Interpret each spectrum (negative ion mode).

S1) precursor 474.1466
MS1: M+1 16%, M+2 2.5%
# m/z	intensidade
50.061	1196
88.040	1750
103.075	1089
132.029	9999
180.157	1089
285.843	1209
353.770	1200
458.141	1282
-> Unknown. Retention time: 2.9 min. Energy setting: 57.

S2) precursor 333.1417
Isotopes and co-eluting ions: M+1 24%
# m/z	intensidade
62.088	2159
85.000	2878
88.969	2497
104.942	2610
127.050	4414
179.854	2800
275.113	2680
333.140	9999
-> Not annotated. Retention time: 3.0 min. Energy setting: 57.

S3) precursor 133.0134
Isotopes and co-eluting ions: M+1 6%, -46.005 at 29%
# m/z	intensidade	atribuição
71.013	5849	C3H3O2-
72.992	3098	C2HO3-
89.043	3501
99.960	923
115.003	9999	C4H3O4-
115.920	2876
118.871	1083
133.013	3459	C4H5O5- (precursor)
-> Composition C4H5O5-; not identified further. Retention time: 2.9 min. Energy setting: 57.

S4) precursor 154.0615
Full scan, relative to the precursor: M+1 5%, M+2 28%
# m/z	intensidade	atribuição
67.029	1027
73.002	702
80.037	836
81.045	967	C4H5N2- from *Cc1cnc[nH]1
93.045	6093	C5H5N2-
108.055	1019	C5H6N3-
110.071	2169	C5H8N3-
136.050	889	C6H6N3O-
137.035	4338	C6H5N2O2-
154.062	9999	C6H8N3O2- (precursor)
-> Neutral formula C6H9N3O2 ([M-H]-); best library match histidine, SMILES OC(=O)C(N)Cc1cnc[nH]1. Retention time: 3.0 min. Energy setting: 57.

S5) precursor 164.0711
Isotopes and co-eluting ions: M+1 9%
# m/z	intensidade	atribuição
57.006	665
61.987	712
72.008	4189	C2H2NO2-
147.044	9999	C9H7O2-
164.071	7885	C9H10NO2- (precursor)
-> [M-H]- of C9H11NO2: Phenylalanine, NC(Cc1ccccc1)C(=O)O. Retention time: 3.4 min. Energy setting: 57.
Chance of each structure for C9H11NO2 [M-H]-: Phenylalanine, NC(Cc1ccccc1)C(=O)O 0.97; not listed 0.03

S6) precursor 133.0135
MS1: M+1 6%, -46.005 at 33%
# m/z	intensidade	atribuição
71.013	7607	C3H3O2-
115.003	9999	C4H3O4-
115.920	3859
133.013	2846	C4H5O5- (precursor)
-> Composition C4H5O5-; not identified further. Retention time: 3.0 min. Energy setting: 57.

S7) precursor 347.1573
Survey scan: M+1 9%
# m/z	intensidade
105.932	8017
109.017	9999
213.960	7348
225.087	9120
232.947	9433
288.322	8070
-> No confident match or formula. Retention time: 3.1 min. Energy setting: 57.

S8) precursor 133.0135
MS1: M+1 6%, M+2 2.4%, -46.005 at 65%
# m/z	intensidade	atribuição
71.013	9999	C3H3O2-
95.919	2785
115.003	7416	C4H3O4-
133.014	3994	C4H5O5- (precursor)
-> Composition C4H5O5-; not identified further. Retention time: 3.2 min. Energy setting: 57.

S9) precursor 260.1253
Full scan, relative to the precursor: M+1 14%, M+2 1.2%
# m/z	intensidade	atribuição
96.008	1302	C4H2NO2-
113.035	2247	C4H5N2O2-
131.083	1451	C5H11N2O2-
144.114	7948	C6H14N3O-
145.098	8359	C6H13N2O2-
216.134	1627	C9H18N3O3-
225.088	2346	C10H13N2O4-
230.124	1592
242.115	4243	C10H16N3O4-
260.125	9999	C10H18N3O5- (precursor)
-> C10H18N3O5-; most likely C10H19N3O5 as [M-H]-. No structure assigned. Retention time: 3.0 min. Energy setting: 57.
Chance of each structure for C10H19N3O5 [M-H]-: Alpha-Aspartyl-lysine, NCCCCC(NC(=O)C(N)CC(=O)O)C(=O)O 0.30; H-Lys-Asp-OH, NCCCCC(N)C(=O)NC(CC(=O)O)C(=O)O 0.06; NC(CCCCNC(=O)C(N)CC(=O)O)C(=O)O 0.05; not listed 0.59

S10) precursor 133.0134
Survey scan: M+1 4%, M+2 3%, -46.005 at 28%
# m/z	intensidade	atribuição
71.013	6440	C3H3O2-
72.992	1470	C2HO3-
87.008	476	C3H3O3-
89.024	878	C3H5O3-
115.003	9999	C4H3O4-
115.920	2420
116.024	522
123.877	381
133.014	1948	C4H5O5- (precursor)
-> Putatively Malic acid (C4H6O5, [M-H]-): O=C(O)CC(O)C(=O)O No standard was run, so an isomer is possible. Retention time: 2.8 min. Energy setting: 57.

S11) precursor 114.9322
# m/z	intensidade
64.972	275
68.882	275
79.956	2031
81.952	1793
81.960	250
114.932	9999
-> Unknown. Retention time: 3.1 min. Energy setting: 57.

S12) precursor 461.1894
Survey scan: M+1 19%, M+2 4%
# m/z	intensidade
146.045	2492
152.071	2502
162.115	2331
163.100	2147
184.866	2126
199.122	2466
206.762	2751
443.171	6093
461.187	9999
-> Unassigned. Retention time: 2.9 min. Energy setting: 57.

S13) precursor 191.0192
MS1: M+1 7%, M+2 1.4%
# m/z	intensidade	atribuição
57.034	588	C3H5O-
85.029	2561	C4H5O2-
87.008	4145	C3H3O3-
111.008	9999	C5H3O3-
129.019	617	C5H5O4-
191.019	2097	C6H7O7- (precursor)
-> Neutral formula C6H8O7 ([M-H]-); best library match Citric acid, SMILES C(=O)(O)CC(O)(CC(=O)O)C(=O)O. Isomers are not excluded. Retention time: 3.1 min. Energy setting: 57.

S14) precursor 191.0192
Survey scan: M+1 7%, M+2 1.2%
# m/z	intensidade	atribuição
57.034	525	C3H5O-
85.029	2678	C4H5O2-
87.008	4370	C3H3O3-
102.948	693
111.008	9999	C5H3O3-
129.018	640	C5H5O4-
173.009	383	C6H5O6-
191.019	2284	C6H7O7- (precursor)
-> [M-H]- of Citric acid (C6H8O7); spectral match. OC(CC(=O)O)(CC(=O)O)C(=O)O. Retention time: 3.3 min. Energy setting: 57.

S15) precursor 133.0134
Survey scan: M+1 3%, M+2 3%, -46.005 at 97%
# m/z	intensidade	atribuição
71.013	9887	C3H3O2-
110.969	4895
115.003	9999	C4H3O4-
-> Composition C4H5O5-; not identified further. Retention time: 3.2 min. Energy setting: 57.

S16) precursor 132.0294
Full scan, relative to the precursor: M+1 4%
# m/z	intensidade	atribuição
71.013	1269	C3H3O2-
72.008	330
88.040	9999	C3H6NO2-
114.018	431	C4H4NO3-
115.003	2175	C4H3O4-
132.029	3112	C4H6NO4- (precursor)
-> Composition C4H6NO4-; not identified further. Possibly formed in the source. Retention time: 3.0 min. Energy setting: 57.

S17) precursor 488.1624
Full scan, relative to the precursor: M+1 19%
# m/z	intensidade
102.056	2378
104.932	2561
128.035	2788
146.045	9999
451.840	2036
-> No confident match or formula. Retention time: 2.9 min. Energy setting: 57.

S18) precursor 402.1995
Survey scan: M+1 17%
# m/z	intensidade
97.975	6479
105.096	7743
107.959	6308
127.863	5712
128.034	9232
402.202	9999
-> Not annotated. Retention time: 3.0 min. Energy setting: 57.

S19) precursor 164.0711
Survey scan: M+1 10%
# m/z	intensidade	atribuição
61.889	846
72.008	3618	C2H2NO2-
104.936	893
147.044	9999	C9H7O2-
164.071	7597	C9H10NO2- (precursor)
-> C9H10NO2-; most likely C9H11NO2 as [M-H]-. No structure assigned. Retention time: 3.3 min. Energy setting: 57.
Chance of each structure for C9H11NO2 [M-H]-: Phenylalanine, NC(Cc1ccccc1)C(=O)O 0.36; not listed 0.64

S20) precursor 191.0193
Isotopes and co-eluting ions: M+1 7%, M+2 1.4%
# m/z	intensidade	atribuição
57.034	698	C3H5O-
74.024	397
85.029	2405	C4H5O2-
87.008	4284	C3H3O3-
97.040	334
111.008	9999	C5H3O3-
129.019	727	C5H5O4-
131.046	1567
161.056	1055
191.019	2152	C6H7O7- (precursor)
-> Citric acid, C6H8O7, [M-H]-, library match (level 2). SMILES O=C(O)CC(O)(CC(=O)O)C(=O)O. Retention time: 3.0 min. Energy setting: 57.

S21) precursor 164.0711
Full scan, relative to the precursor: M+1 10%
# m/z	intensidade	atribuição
60.089	724
72.008	3750	C2H2NO2-
112.996	809
147.045	9999	C9H7O2-
164.071	7529	C9H10NO2- (precursor)
-> C9H10NO2-; most likely C9H11NO2 as [M-H]-. No structure assigned. Retention time: 3.2 min. Energy setting: 57.
Chance of each structure for C9H11NO2 [M-H]-: Phenylalanine, NC(Cc1ccccc1)C(=O)O 0.38; not listed 0.62

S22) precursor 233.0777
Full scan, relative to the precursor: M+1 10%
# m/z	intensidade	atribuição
72.008	3105	C2H2NO2-
74.024	5058	C2H4NO2-
104.034	3405	C3H6NO3-
118.050	7402	C4H8NO3-
127.051	4301	C5H7N2O2-
153.066	3252	C7H9N2O2-
154.014	3178	C6H4NO4-
171.040	7621	C6H7N2O4-
215.067	9999	C8H11N2O5-
233.077	4936	C8H13N2O6- (precursor)
-> C8H13N2O6-; most likely C8H14N2O6 as [M-H]-. No structure assigned. Retention time: 3.0 min. Energy setting: 57.
Chance of each structure for C8H14N2O6 [M-H]-: aspartylthreonine, CC(O)C(NC(=O)C(N)CC(=O)O)C(=O)O 0.35; H-glu-ser-oh, NC(CCC(=O)O)C(=O)NC(CO)C(=O)O 0.04; beta-aspartyl-threonine, CC(O)C(NC(=O)CC(N)C(=O)O)C(=O)O 0.03; not listed 0.58

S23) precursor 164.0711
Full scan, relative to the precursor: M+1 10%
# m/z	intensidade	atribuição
61.987	909
72.008	3669	C2H2NO2-
147.044	9999	C9H7O2-
164.071	6865	C9H10NO2- (precursor)
-> [M-H]- of C9H11NO2: Phenylalanine, NC(Cc1ccccc1)C(=O)O. Class: Carboxylic acids and derivatives. Retention time: 3.4 min. Energy setting: 57.
Chance of each structure for C9H11NO2 [M-H]-: Phenylalanine, NC(Cc1ccccc1)C(=O)O 0.97; not listed 0.03

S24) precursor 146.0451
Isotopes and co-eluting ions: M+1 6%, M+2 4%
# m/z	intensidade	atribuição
83.962	361
84.008	367
102.055	9999	C4H8NO2-
128.035	3984	C5H6NO3-
146.045	2408	C5H8NO4- (precursor)
-> Composition C5H8NO4-; not identified further. Class: Carboxylic acids and derivatives. Possibly formed in the source. Retention time: 2.9 min. Energy setting: 57.

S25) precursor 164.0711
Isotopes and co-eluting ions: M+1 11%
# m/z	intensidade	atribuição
53.915	608
72.008	2815	C2H2NO2-
104.936	809
147.044	9999	C9H7O2-
164.071	6025	C9H10NO2- (precursor)
-> C9H10NO2-; most likely C9H11NO2 as [M-H]-. No structure assigned. Retention time: 3.0 min. Energy setting: 57.
Chance of each structure for C9H11NO2 [M-H]-: Phenylalanine, NC(Cc1ccccc1)C(=O)O 0.40; not listed 0.60

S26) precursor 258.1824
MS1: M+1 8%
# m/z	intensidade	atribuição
106.972	181
129.102	321	C6H13N2O-
145.097	2069	C6H13N2O2-
206.754	220
214.192	1634	C11H24N3O-
258.182	9999	C12H24N3O3- (precursor)
-> C12H24N3O3-; most likely C12H25N3O3 as [M-H]-. No structure assigned. Class: Carboxylic acids and derivatives. Retention time: 2.9 min. Energy setting: 57.
Chance of each structure for C12H25N3O3 [M-H]-: isoleucyl-lysine, CCC(C)C(N)C(=O)NC(CCCCN)C(=O)O 0.19; leucyllysine, CC(C)CC(N)C(=O)NC(CCCCN)C(=O)O 0.12; 2-amino-6-(6-aminohexanoylamino)hexanoic acid, NCCCCCC(=O)NCCCCC(N)C(=O)O 0.04; not listed 0.65

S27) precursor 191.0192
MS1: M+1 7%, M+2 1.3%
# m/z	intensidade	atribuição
57.034	392	C3H5O-
85.029	2279	C4H5O2-
87.008	3952	C3H3O3-
111.008	9999	C5H3O3-
129.018	745	C5H5O4-
173.007	329	C6H5O6-
191.019	2446	C6H7O7- (precursor)
-> Level 2: Citric acid | C6H8O7 | [M-H]- | O=C(O)CC(O)(CC(=O)O)C(=O)O. Retention time: 3.0 min. Energy setting: 57.

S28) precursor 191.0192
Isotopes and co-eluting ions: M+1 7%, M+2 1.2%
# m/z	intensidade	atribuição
57.034	453	C3H5O-
85.029	2012	C4H5O2-
87.008	3708	C3H3O3-
111.008	9999	C5H3O3-
129.019	706	C5H5O4-
173.009	348	C6H5O6-
191.019	2463	C6H7O7- (precursor)
-> C6H8O7, seen as [M-H]-. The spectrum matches Citric acid, O=C(O)CC(O)(CC(=O)O)C(=O)O (MSI level 2). Retention time: 2.8 min. Energy setting: 57.

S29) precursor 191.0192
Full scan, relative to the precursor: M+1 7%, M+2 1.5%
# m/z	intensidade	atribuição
57.033	391	C3H5O-
85.029	2109	C4H5O2-
87.008	3620	C3H3O3-
111.008	9999	C5H3O3-
129.019	845	C5H5O4-
191.019	2690	C6H7O7- (precursor)
-> Level 2: Citric acid | C6H8O7 | [M-H]- | O=C(O)CC(O)(CC(=O)O)C(=O)O Isomers are not excluded. Retention time: 2.9 min. Energy setting: 57.

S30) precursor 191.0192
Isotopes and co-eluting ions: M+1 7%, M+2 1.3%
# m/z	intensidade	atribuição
57.034	717	C3H5O-
85.029	2678	C4H5O2-
87.008	5004	C3H3O3-
102.948	753
111.008	9999	C5H3O3-
129.018	577	C5H5O4-
173.008	377	C6H5O6-
191.019	2059
-> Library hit: Citric acid; C6H8O7; [M-H]-; O=C(O)CC(O)(CC(=O)O)C(=O)O. Retention time: 3.4 min. Energy setting: 57.

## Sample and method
Instrument: Thermo Q Exactive HF hybrid Orbitrap
Study design: Brain Heart Infusion bacterial growth medium was spiked with individual drugs to test whether drugs remain intact. These medium-only samples were compared with drug-treated stool-derived communities from another study. Each drug was run in positive and negative HILIC mode.
Dose: 20 µM
Medium: Brain Heart Infusion
Run type: medium control
Material: bacterial growth medium
Run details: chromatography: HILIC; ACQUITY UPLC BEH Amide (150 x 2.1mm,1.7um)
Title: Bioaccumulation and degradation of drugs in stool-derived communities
